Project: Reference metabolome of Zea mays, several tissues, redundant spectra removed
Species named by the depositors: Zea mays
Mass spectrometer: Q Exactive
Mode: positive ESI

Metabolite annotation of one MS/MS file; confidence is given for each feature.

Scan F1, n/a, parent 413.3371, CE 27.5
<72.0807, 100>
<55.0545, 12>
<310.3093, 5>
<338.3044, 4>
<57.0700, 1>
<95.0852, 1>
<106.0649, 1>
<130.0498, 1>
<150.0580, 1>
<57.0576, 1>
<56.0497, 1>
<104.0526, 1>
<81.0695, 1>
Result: Likely formula C23H44N2O4 ([M+H]+, ion C23H45N2O4+). (p = 0.74).
Peak assignments: 310.3093 C20H40NO+ | 72.0807 C4H10N+ | 55.0545 C4H7+

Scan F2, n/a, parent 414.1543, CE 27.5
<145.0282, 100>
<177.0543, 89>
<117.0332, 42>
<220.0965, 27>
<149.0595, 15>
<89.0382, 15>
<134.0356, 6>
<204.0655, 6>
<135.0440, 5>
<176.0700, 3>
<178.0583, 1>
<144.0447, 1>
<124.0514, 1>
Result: The ion is C22H24NO7+. (p = 0.99).
Peak assignments: 220.0965 C12H14NO3+ | 204.0655 C11H10NO3+ | 177.0543 C10H9O3+ | 149.0595 C9H9O2+ | 145.0282 C9H5O2+ | 135.0440 C8H7O2+ | 117.0332 C8H5O+ | 89.0382 C7H5+

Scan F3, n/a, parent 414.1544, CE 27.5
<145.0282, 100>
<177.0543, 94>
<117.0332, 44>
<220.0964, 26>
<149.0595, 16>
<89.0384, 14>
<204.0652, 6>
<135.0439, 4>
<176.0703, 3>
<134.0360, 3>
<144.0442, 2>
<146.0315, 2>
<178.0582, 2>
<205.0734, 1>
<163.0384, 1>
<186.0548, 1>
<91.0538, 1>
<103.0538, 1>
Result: The ion is C22H24NO7+. (p = 0.99).
Peak assignments: 220.0964 C12H14NO3+ | 204.0652 C11H10NO3+ | 177.0543 C10H9O3+ | 149.0595 C9H9O2+ | 145.0282 C9H5O2+ | 135.0439 C8H7O2+ | 117.0332 C8H5O+ | 89.0384 C7H5+

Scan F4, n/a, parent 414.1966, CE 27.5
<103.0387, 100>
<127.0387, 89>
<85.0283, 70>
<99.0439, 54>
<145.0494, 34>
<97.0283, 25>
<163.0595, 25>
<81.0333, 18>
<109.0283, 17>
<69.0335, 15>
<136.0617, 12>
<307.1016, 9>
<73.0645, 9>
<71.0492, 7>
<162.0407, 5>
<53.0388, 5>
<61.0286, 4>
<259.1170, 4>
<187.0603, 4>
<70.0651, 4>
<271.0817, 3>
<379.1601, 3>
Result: Likely formula C16H28O11 ([M+NH4]+, ion C16H32NO11+). (p = 0.99).
Peak assignments: 163.0595 C6H11O5+ | 145.0494 C6H9O4+ | 127.0387 C6H7O3+ | 109.0283 C6H5O2+ | 103.0387 C4H7O3+ | 99.0439 C5H7O2+ | 97.0283 C5H5O2+ | 85.0283 C4H5O2+ | 81.0333 C5H5O+ | 73.0645 C4H9O+ | 71.0492 C4H7O+ | 69.0335 C4H5O+ | 61.0286 C2H5O2+ | 53.0388 C4H5+

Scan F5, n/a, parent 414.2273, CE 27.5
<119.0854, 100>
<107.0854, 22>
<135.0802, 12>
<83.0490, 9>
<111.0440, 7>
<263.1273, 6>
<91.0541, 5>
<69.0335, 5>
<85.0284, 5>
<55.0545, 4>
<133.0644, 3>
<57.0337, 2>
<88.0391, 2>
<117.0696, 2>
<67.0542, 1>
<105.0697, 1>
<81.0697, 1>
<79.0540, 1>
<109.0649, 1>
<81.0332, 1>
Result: The ion is C24H32NO5+. (p = 0.96).
Peak assignments: 263.1273 C15H19O4+ | 135.0802 C9H11O+ | 119.0854 C9H11+ | 111.0440 C6H7O2+ | 107.0854 C8H11+ | 91.0541 C7H7+ | 85.0284 C4H5O2+ | 83.0490 C5H7O+ | 69.0335 C4H5O+ | 55.0545 C4H7+

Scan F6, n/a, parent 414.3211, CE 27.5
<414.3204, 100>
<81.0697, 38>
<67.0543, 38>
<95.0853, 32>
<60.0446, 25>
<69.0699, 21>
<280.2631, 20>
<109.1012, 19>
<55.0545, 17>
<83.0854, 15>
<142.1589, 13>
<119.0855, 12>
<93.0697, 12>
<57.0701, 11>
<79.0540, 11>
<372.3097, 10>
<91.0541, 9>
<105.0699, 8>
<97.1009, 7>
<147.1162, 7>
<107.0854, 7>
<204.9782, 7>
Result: The ion is C23H44NO5+. (p = 0.99).
Peak assignments: 414.3204 C23H44NO5+ (precursor) | 372.3097 C21H42NO4+ (loss of C2H2O) | 280.2631 C18H34NO+ | 147.1162 C11H15+ | 142.1589 C9H20N+ | 119.0855 C9H11+ | 109.1012 C8H13+ | 107.0854 C8H11+ | 105.0699 C8H9+ | 97.1009 C7H13+ | 95.0853 C7H11+ | 93.0697 C7H9+ | 91.0541 C7H7+ | 83.0854 C6H11+ | 81.0697 C6H9+ | 79.0540 C6H7+ | 69.0699 C5H9+ | 67.0543 C5H7+ | 60.0446 C2H6NO+ | 57.0701 C4H9+ | 55.0545 C4H7+

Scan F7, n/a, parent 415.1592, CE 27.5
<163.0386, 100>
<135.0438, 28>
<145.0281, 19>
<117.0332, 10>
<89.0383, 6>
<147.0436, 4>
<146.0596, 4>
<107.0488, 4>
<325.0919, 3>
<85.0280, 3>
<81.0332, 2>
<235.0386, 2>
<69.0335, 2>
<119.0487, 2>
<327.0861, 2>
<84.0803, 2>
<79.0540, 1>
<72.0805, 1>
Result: Likely formula C19H26O10 ([M+H]+, ion C19H27O10+). Likely class: Fatty Acyls. (p = 0.97).
Peak assignments: 163.0386 C9H7O3+ | 147.0436 C9H7O2+ | 145.0281 C9H5O2+ | 135.0438 C8H7O2+ | 117.0332 C8H5O+ | 107.0488 C7H7O+ | 89.0383 C7H5+

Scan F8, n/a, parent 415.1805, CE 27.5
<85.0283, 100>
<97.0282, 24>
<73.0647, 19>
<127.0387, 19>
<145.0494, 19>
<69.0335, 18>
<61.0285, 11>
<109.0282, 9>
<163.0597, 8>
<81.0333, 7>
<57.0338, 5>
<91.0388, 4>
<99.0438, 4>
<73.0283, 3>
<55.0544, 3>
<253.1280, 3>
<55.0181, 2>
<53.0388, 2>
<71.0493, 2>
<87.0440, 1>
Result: Likely formula C16H30O12 ([M+H]+, ion C16H31O12+). (p = 0.94).
Peak assignments: 163.0597 C6H11O5+ | 145.0494 C6H9O4+ | 127.0387 C6H7O3+ | 109.0282 C6H5O2+ | 97.0282 C5H5O2+ | 85.0283 C4H5O2+ | 81.0333 C5H5O+ | 73.0647 C4H9O+ | 69.0335 C4H5O+ | 61.0285 C2H5O2+ | 57.0338 C3H5O+

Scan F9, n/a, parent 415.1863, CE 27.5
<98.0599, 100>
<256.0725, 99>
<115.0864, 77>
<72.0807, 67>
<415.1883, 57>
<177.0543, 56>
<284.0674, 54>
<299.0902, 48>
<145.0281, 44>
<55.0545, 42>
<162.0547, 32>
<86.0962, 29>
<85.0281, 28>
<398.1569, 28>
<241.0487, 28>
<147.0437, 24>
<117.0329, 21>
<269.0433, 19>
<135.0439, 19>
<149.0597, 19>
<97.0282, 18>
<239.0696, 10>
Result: No annotation.

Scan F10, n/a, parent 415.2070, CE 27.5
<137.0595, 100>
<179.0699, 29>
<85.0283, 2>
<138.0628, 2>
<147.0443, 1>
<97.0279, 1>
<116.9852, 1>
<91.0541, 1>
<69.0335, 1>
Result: Unassigned.

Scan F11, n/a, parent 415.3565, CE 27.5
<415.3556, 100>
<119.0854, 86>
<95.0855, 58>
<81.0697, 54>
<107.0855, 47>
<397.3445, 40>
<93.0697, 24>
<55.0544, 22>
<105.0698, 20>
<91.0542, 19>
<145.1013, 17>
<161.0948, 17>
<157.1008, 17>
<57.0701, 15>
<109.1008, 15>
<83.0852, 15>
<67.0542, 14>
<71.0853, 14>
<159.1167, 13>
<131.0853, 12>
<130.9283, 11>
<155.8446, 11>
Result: The ion is C28H47O2+. Likely class: Steroids and steroid derivatives. (p = 1.00).
Peak assignments: 415.3556 C28H47O2+ (precursor) | 397.3445 C28H45O+ (loss of H2O) | 159.1167 C12H15+ | 157.1008 C12H13+ | 145.1013 C11H13+ | 131.0853 C10H11+ | 119.0854 C9H11+ | 109.1008 C8H13+ | 107.0855 C8H11+ | 105.0698 C8H9+ | 95.0855 C7H11+ | 93.0697 C7H9+ | 91.0542 C7H7+ | 83.0852 C6H11+ | 81.0697 C6H9+ | 71.0853 C5H11+ | 67.0542 C5H7+ | 57.0701 C4H9+ | 55.0544 C4H7+

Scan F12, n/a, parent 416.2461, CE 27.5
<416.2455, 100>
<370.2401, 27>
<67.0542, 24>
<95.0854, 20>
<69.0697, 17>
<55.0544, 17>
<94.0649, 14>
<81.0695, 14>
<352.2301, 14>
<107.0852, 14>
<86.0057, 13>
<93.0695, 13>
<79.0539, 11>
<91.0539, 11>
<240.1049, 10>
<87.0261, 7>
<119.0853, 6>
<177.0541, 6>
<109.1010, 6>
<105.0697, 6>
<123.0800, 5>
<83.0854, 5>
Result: C21H38NO5S+ fits the precursor and fragments; [M+H]+ of C21H37NO5S. Structure not assigned.
Peak assignments: 416.2455 C21H38NO5S+ (precursor) | 370.2401 C20H36NO3S+ (loss of CH2O2) | 352.2301 C20H34NO2S+ (loss of CH2O2 + H2O) | 240.1049 C12H18NO2S+ | 177.0541 C10H9O3+ | 123.0800 C8H11O+ | 119.0853 C9H11+ | 109.1010 C8H13+ | 107.0852 C8H11+ | 105.0697 C8H9+ | 95.0854 C7H11+ | 94.0649 C6H8N+ | 93.0695 C7H9+ | 91.0539 C7H7+ | 87.0261 C4H7S+ | 86.0057 C3H4NS+ | 83.0854 C6H11+ | 81.0695 C6H9+ | 79.0539 C6H7+ | 69.0697 C5H9+ | 67.0542 C5H7+ | 55.0544 C4H7+

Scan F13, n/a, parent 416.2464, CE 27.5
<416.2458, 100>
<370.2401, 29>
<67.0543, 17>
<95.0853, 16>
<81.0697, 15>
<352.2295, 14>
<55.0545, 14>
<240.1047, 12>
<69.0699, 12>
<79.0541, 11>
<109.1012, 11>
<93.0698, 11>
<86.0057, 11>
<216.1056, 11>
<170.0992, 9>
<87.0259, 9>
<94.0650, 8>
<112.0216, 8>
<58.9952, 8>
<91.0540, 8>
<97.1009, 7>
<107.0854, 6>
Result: Formula only (level 4): C21H37NO5S, [M+H]+.
Peak assignments: 416.2458 C21H38NO5S+ (precursor) | 370.2401 C20H36NO3S+ (loss of CH2O2) | 352.2295 C20H34NO2S+ (loss of CH2O2 + H2O) | 240.1047 C12H18NO2S+ | 216.1056 C10H18NO2S+ | 170.0992 C9H16NS+ | 112.0216 C5H6NS+ | 109.1012 C8H13+ | 107.0854 C8H11+ | 97.1009 C7H13+ | 95.0853 C7H11+ | 94.0650 C6H8N+ | 93.0698 C7H9+ | 91.0540 C7H7+ | 87.0259 C4H7S+ | 86.0057 C3H4NS+ | 81.0697 C6H9+ | 79.0541 C6H7+ | 69.0699 C5H9+ | 67.0543 C5H7+ | 58.9952 C2H3S+ | 55.0545 C4H7+

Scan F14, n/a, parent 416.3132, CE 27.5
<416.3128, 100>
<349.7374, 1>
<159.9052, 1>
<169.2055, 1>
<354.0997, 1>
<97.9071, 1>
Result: Unassigned.

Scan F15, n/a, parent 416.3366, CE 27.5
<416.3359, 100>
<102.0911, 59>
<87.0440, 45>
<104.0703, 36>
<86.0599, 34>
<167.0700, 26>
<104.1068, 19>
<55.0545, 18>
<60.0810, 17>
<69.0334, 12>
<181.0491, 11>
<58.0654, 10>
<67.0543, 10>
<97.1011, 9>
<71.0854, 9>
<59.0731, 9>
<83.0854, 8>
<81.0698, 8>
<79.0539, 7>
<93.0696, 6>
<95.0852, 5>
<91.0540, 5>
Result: Ion formula probably C23H46NO5+. (p = 0.70).
Peak assignments: 416.3359 C23H46NO5+ (precursor) | 167.0700 C9H11O3+ | 104.1068 C5H14NO+ | 104.0703 C4H10NO2+ | 102.0911 C5H12NO+ | 97.1011 C7H13+ | 95.0852 C7H11+ | 93.0696 C7H9+ | 91.0540 C7H7+ | 87.0440 C4H7O2+ | 86.0599 C4H8NO+ | 83.0854 C6H11+ | 81.0698 C6H9+ | 79.0539 C6H7+ | 71.0854 C5H11+ | 69.0334 C4H5O+ | 67.0543 C5H7+ | 60.0810 C3H10N+ | 58.0654 C3H8N+ | 55.0545 C4H7+

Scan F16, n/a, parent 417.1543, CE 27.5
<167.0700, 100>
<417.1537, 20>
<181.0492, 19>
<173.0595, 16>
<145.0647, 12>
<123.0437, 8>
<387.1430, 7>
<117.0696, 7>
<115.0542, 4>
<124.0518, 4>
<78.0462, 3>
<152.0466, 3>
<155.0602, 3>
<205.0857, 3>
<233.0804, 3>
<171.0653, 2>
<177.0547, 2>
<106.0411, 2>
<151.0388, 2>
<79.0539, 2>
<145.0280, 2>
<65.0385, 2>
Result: The ion is C22H25O8+. (p = 0.99).
Possible structures for C22H26O9 [M+H-H2O]+ (probability): Ciwujiatone, COc1cc(C(=O)C2COC(c3cc(OC)c(O)c(OC)c3)C2CO)cc(OC)c1O: 0.34 | none of these: 0.66
Peak assignments: 417.1537 C22H25O8+ (precursor) | 387.1430 C21H23O7+ (loss of CH2O) | 181.0492 C9H9O4+ | 173.0595 C11H9O2+ | 167.0700 C9H11O3+ | 145.0647 C10H9O+ | 123.0437 C7H7O2+ | 117.0696 C9H9+ | 115.0542 C9H7+

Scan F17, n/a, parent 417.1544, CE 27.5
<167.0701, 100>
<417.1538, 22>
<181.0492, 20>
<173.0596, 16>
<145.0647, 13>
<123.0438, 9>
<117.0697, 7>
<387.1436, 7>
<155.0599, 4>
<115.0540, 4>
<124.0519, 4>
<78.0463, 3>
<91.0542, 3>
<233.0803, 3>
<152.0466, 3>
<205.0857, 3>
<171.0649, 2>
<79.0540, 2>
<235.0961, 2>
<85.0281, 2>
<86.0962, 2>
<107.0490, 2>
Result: The ion is C22H25O8+. (p = 0.99).
Possible structures for C22H26O9 [M+H-H2O]+ (probability): Ciwujiatone, COc1cc(C(=O)C2COC(c3cc(OC)c(O)c(OC)c3)C2CO)cc(OC)c1O: 0.34 | none of these: 0.66
Peak assignments: 417.1538 C22H25O8+ (precursor) | 387.1436 C21H23O7+ (loss of CH2O) | 181.0492 C9H9O4+ | 173.0596 C11H9O2+ | 167.0701 C9H11O3+ | 145.0647 C10H9O+ | 123.0438 C7H7O2+ | 117.0697 C9H9+

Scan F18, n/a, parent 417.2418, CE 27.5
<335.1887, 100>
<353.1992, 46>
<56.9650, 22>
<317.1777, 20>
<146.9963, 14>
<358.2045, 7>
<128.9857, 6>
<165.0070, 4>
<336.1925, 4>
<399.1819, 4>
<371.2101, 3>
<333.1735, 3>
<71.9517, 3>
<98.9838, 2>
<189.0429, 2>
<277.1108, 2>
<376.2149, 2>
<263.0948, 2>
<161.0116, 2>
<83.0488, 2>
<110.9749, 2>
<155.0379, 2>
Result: Not annotated.

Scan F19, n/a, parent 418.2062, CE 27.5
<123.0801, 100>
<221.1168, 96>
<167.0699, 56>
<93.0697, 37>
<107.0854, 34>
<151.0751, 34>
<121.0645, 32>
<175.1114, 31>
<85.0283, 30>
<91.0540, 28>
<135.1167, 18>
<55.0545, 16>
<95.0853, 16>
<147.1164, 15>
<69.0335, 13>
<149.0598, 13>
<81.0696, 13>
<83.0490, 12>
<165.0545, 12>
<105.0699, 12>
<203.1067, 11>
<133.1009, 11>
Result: Likely formula C19H28O9 ([M+NH4]+, ion C19H32NO9+). (p = 0.94).
Peak assignments: 221.1168 C13H17O3+ | 203.1067 C13H15O2+ | 175.1114 C12H15O+ | 167.0699 C9H11O3+ | 165.0545 C9H9O3+ | 151.0751 C9H11O2+ | 149.0598 C9H9O2+ | 147.1164 C11H15+ | 135.1167 C10H15+ | 133.1009 C10H13+ | 123.0801 C8H11O+ | 121.0645 C8H9O+ | 107.0854 C8H11+ | 105.0699 C8H9+ | 95.0853 C7H11+ | 93.0697 C7H9+ | 91.0540 C7H7+ | 85.0283 C4H5O2+ | 83.0490 C5H7O+ | 81.0696 C6H9+ | 69.0335 C4H5O+ | 55.0545 C4H7+

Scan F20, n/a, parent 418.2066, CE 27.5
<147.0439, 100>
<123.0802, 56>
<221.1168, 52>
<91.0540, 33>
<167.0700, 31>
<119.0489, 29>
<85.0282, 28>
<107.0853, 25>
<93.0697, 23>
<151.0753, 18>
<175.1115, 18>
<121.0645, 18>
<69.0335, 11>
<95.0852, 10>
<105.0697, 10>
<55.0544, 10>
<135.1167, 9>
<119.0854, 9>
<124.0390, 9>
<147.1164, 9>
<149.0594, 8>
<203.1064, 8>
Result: Likely formula C19H28O9 ([M+NH4]+, ion C19H32NO9+). (p = 0.99).
Peak assignments: 221.1168 C13H17O3+ | 203.1064 C13H15O2+ | 175.1115 C12H15O+ | 167.0700 C9H11O3+ | 151.0753 C9H11O2+ | 149.0594 C9H9O2+ | 147.1164 C11H15+ | 147.0439 C9H7O2+ | 135.1167 C10H15+ | 123.0802 C8H11O+ | 121.0645 C8H9O+ | 119.0854 C9H11+ | 119.0489 C8H7O+ | 107.0853 C8H11+ | 105.0697 C8H9+ | 95.0852 C7H11+ | 93.0697 C7H9+ | 91.0540 C7H7+ | 85.0282 C4H5O2+ | 69.0335 C4H5O+ | 55.0544 C4H7+
